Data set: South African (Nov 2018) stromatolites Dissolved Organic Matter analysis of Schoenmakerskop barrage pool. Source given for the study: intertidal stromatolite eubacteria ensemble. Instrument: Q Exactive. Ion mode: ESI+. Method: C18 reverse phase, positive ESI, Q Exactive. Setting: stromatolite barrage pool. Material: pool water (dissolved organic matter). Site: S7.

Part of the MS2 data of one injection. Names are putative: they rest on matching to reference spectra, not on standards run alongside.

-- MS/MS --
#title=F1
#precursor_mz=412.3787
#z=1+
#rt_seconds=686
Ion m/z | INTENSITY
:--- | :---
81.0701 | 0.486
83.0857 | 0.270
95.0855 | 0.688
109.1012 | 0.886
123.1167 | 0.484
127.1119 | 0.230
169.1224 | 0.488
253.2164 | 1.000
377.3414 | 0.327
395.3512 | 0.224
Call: Ion formula C25H50NO3+; adduct and structure open. Confidence 0.99.

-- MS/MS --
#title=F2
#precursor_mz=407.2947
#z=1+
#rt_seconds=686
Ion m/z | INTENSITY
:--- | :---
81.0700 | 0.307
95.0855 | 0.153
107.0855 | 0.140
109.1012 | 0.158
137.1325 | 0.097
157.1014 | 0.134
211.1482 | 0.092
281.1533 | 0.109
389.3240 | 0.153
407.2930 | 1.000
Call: Ion formula probably C28H39O2+. Confidence 0.59.

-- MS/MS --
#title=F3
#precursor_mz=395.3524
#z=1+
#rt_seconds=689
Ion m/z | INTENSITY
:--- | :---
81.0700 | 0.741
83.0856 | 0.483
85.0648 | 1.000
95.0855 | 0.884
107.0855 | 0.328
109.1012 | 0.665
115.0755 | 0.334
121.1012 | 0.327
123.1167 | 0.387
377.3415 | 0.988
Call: Ion formula C25H47O3+; adduct and structure open. Confidence 0.95.

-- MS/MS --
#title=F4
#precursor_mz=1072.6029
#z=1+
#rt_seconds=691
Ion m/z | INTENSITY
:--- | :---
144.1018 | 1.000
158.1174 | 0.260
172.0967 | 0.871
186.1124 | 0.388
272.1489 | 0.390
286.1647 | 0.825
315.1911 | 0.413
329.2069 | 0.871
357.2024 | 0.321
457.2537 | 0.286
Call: Likely formula C50H82N6O18 ([M+NH4]+, ion C50H86N7O18+). Class: Peptidomimetics. Confidence 0.91.

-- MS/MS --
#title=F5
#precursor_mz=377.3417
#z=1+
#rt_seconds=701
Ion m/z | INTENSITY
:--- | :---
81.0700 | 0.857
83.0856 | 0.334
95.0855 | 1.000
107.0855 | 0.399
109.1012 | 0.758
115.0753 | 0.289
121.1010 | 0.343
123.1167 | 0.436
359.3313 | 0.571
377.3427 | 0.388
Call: Ion formula C25H45O2+; adduct and structure open. Confidence 0.99.

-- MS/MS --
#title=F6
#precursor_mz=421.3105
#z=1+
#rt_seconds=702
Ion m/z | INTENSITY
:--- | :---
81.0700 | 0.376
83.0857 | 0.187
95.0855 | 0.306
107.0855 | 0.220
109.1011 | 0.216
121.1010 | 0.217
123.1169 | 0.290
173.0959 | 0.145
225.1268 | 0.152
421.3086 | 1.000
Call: Ion formula C29H41O2+; adduct and structure open. Confidence 0.99.

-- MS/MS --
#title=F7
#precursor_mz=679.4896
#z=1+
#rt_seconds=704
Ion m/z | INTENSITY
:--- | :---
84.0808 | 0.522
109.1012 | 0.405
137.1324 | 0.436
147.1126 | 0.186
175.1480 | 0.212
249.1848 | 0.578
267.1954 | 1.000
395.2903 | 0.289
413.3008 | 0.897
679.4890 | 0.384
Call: Ion formula probably C38H67N2O8+. Confidence 0.60.

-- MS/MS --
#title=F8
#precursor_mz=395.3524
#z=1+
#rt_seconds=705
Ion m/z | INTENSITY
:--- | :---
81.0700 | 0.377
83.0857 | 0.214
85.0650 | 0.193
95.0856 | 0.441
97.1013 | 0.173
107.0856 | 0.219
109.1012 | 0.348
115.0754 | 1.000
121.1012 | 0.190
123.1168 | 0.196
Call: Ion formula probably C25H47O3+. Confidence 0.79.

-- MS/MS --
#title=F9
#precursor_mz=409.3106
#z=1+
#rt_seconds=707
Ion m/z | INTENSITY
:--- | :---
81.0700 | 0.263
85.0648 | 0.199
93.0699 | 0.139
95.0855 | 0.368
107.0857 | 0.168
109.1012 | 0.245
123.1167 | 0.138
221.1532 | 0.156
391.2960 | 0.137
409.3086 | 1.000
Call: Ion formula C28H41O2+; adduct and structure open. Class: Steroids and steroid derivatives. Confidence 0.99.

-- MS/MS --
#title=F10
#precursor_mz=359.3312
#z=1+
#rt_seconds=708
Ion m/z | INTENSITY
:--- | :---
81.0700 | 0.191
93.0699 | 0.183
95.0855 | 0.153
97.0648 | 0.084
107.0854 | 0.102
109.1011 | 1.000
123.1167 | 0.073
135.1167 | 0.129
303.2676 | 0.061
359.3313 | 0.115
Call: Ion formula C25H43O+; adduct and structure open. Confidence 0.99.

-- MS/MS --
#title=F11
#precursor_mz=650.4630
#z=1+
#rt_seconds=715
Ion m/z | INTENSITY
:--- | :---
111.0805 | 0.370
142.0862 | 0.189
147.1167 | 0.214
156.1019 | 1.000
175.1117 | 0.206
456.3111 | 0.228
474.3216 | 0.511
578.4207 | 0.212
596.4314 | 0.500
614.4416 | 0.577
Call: Ion formula probably C37H64NO8+. Confidence 0.84.

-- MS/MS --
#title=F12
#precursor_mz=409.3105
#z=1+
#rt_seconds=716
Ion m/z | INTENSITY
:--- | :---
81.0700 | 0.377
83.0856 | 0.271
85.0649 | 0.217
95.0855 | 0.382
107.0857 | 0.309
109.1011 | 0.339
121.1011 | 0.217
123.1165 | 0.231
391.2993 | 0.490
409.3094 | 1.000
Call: Ion formula C28H41O2+; adduct and structure open. Class: Steroids and steroid derivatives. Confidence 0.99.

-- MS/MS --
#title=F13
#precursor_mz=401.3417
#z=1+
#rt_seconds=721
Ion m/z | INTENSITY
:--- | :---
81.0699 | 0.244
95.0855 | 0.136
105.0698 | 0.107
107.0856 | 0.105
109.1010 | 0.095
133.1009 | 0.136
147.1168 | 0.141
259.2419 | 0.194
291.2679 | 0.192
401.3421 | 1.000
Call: Ion formula C27H45O2+; adduct and structure open. Confidence 1.00.

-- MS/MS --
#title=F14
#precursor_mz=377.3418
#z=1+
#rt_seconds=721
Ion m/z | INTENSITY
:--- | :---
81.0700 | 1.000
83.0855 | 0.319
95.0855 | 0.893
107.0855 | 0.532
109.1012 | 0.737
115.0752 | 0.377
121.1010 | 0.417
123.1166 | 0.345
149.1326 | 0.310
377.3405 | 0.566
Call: Ion formula C25H45O2+; adduct and structure open. Confidence 0.99.

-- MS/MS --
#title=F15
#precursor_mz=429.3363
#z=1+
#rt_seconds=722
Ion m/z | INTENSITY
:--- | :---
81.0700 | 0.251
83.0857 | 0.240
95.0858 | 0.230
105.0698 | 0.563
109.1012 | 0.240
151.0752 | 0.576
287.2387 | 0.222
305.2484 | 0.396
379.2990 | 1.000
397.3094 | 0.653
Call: Ion formula C28H45O3+; adduct and structure open. Class: Steroids and steroid derivatives. Confidence 0.99.

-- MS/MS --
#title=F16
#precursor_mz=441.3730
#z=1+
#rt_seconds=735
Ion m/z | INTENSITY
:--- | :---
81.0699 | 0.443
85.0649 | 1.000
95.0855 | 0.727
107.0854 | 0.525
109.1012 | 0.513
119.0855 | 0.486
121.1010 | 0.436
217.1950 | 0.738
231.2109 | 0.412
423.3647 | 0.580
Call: Ion formula C30H49O2+; adduct and structure open. Class: Prenol lipids. Confidence 1.00.

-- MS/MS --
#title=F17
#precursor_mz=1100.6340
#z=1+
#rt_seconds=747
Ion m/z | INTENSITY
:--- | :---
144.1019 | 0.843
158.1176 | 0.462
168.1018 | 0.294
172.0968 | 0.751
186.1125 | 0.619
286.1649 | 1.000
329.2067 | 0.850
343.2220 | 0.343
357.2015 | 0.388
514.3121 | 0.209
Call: Likely formula C52H86N6O18 ([M+NH4]+, ion C52H90N7O18+). Class: Peptidomimetics. Confidence 0.99.

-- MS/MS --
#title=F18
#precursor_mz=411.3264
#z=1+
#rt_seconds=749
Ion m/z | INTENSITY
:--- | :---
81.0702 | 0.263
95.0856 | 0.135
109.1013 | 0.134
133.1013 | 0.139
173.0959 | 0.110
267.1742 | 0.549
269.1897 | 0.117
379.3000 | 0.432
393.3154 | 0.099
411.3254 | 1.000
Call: Ion formula C28H43O2+; adduct and structure open. Class: Steroids and steroid derivatives. Confidence 0.99.

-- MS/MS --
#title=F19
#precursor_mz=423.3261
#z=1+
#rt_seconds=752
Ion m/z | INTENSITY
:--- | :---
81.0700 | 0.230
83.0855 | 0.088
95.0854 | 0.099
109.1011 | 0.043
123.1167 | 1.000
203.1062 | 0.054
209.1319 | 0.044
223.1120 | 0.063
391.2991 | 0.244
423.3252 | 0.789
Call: Ion formula probably C29H43O2+. Confidence 0.72.

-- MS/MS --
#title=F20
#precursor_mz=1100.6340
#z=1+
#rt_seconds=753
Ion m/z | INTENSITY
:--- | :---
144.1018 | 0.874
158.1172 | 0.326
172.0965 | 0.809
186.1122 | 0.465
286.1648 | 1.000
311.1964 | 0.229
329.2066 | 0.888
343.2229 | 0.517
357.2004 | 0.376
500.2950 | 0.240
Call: Likely formula C52H86N6O18 ([M+NH4]+, ion C52H90N7O18+). Class: Peptidomimetics. Confidence 0.99.

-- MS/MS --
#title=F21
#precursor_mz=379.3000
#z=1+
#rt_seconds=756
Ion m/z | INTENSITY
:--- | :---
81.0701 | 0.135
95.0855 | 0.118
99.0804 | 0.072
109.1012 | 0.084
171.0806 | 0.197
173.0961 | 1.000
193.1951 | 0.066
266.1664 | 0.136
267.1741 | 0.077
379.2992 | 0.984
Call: Ion formula C27H39O+; adduct and structure open. Class: Steroids and steroid derivatives. Confidence 0.91.

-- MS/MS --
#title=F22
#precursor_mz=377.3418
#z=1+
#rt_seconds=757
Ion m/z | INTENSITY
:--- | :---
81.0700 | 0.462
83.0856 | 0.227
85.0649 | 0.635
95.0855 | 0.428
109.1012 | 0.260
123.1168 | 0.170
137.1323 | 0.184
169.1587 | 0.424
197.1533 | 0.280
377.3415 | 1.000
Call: Ion formula probably C25H45O2+. Confidence 0.75.

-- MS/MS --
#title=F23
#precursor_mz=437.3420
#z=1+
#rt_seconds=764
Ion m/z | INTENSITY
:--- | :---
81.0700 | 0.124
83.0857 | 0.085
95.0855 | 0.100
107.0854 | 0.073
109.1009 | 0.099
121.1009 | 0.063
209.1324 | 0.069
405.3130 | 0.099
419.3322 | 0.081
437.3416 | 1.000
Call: Ion formula C30H45O2+; adduct and structure open. Confidence 1.00.
Candidates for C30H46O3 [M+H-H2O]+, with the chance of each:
  Seocalcitol, C=C1C(=CC=C2CCCC3(C)C2CCC3C(C)C=CC=CC(O)(CC)CC)CC(O)CC1O (0.12)
  something else (0.88)

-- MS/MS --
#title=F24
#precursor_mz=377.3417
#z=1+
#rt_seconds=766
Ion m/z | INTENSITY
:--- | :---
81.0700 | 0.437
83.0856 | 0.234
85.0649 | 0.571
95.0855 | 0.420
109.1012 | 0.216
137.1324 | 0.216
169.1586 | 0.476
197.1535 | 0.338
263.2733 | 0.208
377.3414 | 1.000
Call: Ion formula probably C25H45O2+. Confidence 0.75.

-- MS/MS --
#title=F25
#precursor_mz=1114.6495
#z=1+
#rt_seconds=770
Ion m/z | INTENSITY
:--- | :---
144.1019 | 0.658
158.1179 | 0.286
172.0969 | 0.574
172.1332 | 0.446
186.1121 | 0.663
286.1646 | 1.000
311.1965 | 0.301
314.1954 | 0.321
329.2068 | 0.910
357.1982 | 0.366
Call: Likely formula C53H88N6O18 ([M+NH4]+, ion C53H92N7O18+). Class: Peptidomimetics. Confidence 0.99.

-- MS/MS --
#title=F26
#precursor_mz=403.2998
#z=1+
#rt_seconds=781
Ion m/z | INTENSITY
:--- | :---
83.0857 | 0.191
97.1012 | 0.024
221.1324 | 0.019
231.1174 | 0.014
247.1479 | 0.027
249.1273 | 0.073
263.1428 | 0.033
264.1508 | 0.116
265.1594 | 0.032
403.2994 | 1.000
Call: Formula only (level 4): ion C29H39O+; adduct uncertain.

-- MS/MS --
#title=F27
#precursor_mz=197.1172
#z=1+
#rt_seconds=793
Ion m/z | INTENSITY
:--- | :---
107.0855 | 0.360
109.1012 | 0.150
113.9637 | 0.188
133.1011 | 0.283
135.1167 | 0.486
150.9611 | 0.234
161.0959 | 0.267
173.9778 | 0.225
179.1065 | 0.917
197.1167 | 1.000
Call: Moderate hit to Loliolide, C1=C2C(C)(C)CC(O)CC2(C)OC1=O; C11H16O3 as [M+H]+. The formula is firmer than the structure. Belongs to Organoheterocyclic compounds > Benzofurans.

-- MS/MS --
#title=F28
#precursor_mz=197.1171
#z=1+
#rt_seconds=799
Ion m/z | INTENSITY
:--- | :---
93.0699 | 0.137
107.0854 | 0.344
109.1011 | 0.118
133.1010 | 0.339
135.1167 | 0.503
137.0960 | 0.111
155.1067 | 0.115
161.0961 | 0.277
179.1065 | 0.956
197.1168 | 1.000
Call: C11H16O3, seen as [M+H]+. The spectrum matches Loliolide, CC1(C)CC(O)CC2(C)OC(=O)C=C12 (MSI level 2). (Organoheterocyclic compounds / Benzofurans)

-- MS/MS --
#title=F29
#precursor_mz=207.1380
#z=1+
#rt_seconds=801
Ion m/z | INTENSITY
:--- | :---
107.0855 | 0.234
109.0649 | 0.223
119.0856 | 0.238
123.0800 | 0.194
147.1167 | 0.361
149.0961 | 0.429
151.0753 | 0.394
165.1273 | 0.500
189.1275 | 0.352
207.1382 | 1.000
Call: Ion formula C13H19O2+; adduct and structure open. Confidence 1.00.

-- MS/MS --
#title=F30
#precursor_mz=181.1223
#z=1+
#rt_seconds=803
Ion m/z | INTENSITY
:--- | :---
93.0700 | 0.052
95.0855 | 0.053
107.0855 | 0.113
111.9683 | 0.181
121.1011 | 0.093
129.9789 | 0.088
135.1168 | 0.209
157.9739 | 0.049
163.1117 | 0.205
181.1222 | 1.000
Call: Ion formula C11H17O2+; adduct and structure open. Confidence 1.00.
Candidates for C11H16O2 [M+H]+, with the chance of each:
  Dihydroactinidiolide, CC1(C)CCCC2(C)OC(=O)C=C12 (0.34)
  something else (0.66)

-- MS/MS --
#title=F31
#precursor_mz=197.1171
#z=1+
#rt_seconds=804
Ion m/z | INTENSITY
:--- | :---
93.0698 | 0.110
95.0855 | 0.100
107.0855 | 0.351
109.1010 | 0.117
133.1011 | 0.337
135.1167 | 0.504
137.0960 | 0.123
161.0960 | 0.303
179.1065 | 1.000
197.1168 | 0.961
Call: C11H16O3, seen as [M+H]+. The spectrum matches Loliolide, C1(=O)C=C2C(C)(C)CC(O)CC2(C)O1 (MSI level 2). No standard was run, so an isomer is possible. (Organoheterocyclic compounds > Benzofurans)

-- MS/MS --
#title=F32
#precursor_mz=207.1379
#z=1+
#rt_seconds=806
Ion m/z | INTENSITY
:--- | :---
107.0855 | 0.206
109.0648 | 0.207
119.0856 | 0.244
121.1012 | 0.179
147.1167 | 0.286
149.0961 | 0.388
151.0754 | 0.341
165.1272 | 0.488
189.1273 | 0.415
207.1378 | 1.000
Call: Ion formula C13H19O2+; adduct and structure open. Confidence 1.00.
Candidates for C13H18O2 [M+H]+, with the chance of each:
  4-Oxo-b-ionone, CC(=O)C=CC1=C(C)C(=O)CCC1(C)C (0.11)
  3,5,5-trimethyl-4-[(E)-3-oxobut-1-enyl]cyclohex-2-en-1-one, CC(=O)C=CC1C(C)=CC(=O)CC1(C)C (0.06)
  something else (0.83)

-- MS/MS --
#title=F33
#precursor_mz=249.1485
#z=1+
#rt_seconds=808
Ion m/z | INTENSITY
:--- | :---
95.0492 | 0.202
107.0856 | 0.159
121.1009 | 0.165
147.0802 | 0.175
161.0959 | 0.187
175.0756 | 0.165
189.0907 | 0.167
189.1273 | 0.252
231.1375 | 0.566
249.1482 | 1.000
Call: Likely formula C15H20O3 ([M+H]+, ion C15H21O3+). Confidence 0.97.

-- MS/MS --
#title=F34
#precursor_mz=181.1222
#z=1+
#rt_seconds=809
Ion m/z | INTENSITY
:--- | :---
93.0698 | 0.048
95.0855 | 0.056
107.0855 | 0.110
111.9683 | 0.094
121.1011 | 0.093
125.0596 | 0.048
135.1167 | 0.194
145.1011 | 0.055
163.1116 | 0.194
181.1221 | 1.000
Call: Ion formula C11H17O2+; adduct and structure open. Confidence 1.00.

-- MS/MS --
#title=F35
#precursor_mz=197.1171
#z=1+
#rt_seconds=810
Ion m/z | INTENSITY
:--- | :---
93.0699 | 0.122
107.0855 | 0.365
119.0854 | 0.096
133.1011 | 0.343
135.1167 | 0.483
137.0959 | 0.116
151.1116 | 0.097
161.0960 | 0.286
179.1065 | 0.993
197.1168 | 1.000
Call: [M+H]+, C11H16O3, CC1(C)CC(O)CC2(C)OC(=O)C=C12, Loliolide [level 2] No standard was run, so an isomer is possible. Belongs to Organoheterocyclic compounds / Benzofurans.

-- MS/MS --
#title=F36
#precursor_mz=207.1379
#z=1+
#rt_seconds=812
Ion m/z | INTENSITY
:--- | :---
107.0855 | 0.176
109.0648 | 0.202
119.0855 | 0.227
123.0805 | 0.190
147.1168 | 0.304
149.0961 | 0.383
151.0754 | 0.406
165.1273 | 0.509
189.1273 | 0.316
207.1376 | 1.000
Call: Ion formula C13H19O2+; adduct and structure open. Confidence 1.00.
Candidates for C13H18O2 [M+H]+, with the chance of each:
  4-Oxo-b-ionone, CC(=O)C=CC1=C(C)C(=O)CCC1(C)C (0.11)
  3,5,5-trimethyl-4-[(E)-3-oxobut-1-enyl]cyclohex-2-en-1-one, CC(=O)C=CC1C(C)=CC(=O)CC1(C)C (0.06)
  something else (0.83)

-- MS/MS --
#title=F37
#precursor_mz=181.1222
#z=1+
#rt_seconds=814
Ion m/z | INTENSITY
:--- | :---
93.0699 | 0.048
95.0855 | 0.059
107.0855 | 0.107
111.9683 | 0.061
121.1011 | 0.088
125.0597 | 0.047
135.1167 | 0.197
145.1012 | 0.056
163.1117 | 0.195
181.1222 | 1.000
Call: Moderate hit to Dihydroactinidiolide, CC1(C)CCCC2(C)OC(=O)C=C12; C11H16O2 as [M+H]+. The formula is firmer than the structure. (Benzofurans)

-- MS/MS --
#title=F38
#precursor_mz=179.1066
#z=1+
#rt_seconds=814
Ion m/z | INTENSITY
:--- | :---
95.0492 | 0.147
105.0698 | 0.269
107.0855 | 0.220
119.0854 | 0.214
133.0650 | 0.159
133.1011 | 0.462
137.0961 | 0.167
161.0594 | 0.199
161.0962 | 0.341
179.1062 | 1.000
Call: Ion formula C11H15O2+; adduct and structure open. Confidence 1.00.
